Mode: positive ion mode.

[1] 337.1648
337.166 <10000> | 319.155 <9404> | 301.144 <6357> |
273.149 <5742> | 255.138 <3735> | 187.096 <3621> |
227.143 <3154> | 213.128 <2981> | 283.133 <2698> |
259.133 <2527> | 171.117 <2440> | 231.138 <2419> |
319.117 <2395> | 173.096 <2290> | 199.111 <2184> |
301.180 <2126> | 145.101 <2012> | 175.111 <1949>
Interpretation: Likely formula C18H24O6 ([M+H]+, ion C18H25O6+). (p = 0.92). It comes off at 294 s.
Fragment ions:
- 145.101 = C11H13+
- 171.117 = C13H15+
- 173.096 = C12H13O+
- 175.111 = C12H15O+
- 187.096 = C9H15O4+
- 199.111 = C14H15O+
- 213.128 = C15H17O+
- 227.143 = C16H19O+
- 231.138 = C15H19O2+
- 255.138 = C17H19O2+ (loss of CH6O4)
- 259.133 = C16H19O3+ (loss of C2H6O3)
- 273.149 = C17H21O3+ (loss of CH2O2 + H2O)
- 283.133 = C18H19O3+ (loss of 3 H2O)
- 301.144 = C18H21O4+ (loss of 2 H2O)
- 319.155 = C18H23O5+ (loss of H2O)
- 337.166 = C18H25O6+ (precursor)

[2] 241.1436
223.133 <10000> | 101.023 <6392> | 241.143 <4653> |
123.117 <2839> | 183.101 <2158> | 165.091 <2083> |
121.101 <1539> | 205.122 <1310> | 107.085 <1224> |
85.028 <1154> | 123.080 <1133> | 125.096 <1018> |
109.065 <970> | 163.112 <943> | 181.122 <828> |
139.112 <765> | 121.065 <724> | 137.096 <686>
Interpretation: Likely formula C13H20O4 ([M+H]+, ion C13H21O4+). (p = 0.95). It comes off at 295 s.
Fragment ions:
- 85.028 = C4H5O2+
- 101.023 = C4H5O3+
- 107.085 = C8H11+
- 109.065 = C7H9O+
- 121.065 = C8H9O+
- 121.101 = C9H13+
- 123.080 = C8H11O+
- 123.117 = C9H15+
- 125.096 = C8H13O+
- 137.096 = C9H13O+
- 139.112 = C9H15O+
- 163.112 = C11H15O+ (loss of C2H6O3)
- 165.091 = C10H13O2+ (loss of C3H8O2)
- 181.122 = C11H17O2+ (loss of C2H4O2)
- 183.101 = C10H15O3+ (loss of C3H6O)
- 205.122 = C13H17O2+ (loss of 2 H2O)
- 223.133 = C13H19O3+ (loss of H2O)
- 241.143 = C13H21O4+ (precursor)

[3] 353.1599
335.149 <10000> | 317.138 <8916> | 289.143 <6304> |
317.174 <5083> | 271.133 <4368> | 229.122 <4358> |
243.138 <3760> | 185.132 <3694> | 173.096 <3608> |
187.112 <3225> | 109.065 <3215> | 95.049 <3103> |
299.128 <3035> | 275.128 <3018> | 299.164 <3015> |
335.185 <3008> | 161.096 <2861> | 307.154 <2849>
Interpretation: Not annotated. It comes off at 287 s.

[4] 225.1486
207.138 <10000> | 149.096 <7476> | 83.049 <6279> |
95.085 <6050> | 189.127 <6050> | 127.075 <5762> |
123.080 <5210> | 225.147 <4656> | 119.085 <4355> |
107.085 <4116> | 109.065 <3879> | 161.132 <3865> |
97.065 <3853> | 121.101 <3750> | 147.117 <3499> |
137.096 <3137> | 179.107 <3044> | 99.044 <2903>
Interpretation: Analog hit: 7-methylidene-10-oxo-4-propan-2-ylundec-5-enoic acid | C=C(C=CC(CCC(=O)O)C(C)C)CCC(C)=O | [M+H]+ | delta -28.0313 | -C2H4. That gives C13H20O3 ([M+H]+). The scaffold is a hypothesis. It comes off at 289 s.
Fragment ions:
- 83.049 = C5H7O+
- 95.085 = C7H11+
- 97.065 = C6H9O+
- 99.044 = C5H7O2+
- 107.085 = C8H11+
- 109.065 = C7H9O+
- 119.085 = C9H11+
- 121.101 = C9H13+
- 123.080 = C8H11O+
- 127.075 = C7H11O2+ (loss of C6H10O)
- 137.096 = C9H13O+ (loss of C4H8O2)
- 147.117 = C11H15+ (loss of C2H6O3)
- 149.096 = C10H13O+ (loss of C3H8O2)
- 161.132 = C12H17+ (loss of CH2O2 + H2O)
- 179.107 = C11H15O2+ (loss of C2H6O)
- 189.127 = C13H17O+ (loss of 2 H2O)
- 207.138 = C13H19O2+ (loss of H2O)
- 225.147 = C13H21O3+ (precursor)

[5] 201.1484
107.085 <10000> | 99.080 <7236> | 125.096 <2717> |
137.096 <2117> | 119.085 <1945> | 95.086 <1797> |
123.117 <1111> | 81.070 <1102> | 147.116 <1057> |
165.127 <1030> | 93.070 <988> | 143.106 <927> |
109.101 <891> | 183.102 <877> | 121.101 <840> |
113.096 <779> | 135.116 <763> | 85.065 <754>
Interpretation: Unassigned. It comes off at 297 s.

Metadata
Source given for the study: environmental samples
Mass spectrometer: Q Exactive
Preparation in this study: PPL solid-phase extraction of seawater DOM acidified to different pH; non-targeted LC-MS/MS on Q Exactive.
Treatment: sample pH 4 before extraction
Setting: coastal pier, seawater
Material: seawater dissolved organic matter
Extract: PPL solid-phase extraction at pH 4
Study: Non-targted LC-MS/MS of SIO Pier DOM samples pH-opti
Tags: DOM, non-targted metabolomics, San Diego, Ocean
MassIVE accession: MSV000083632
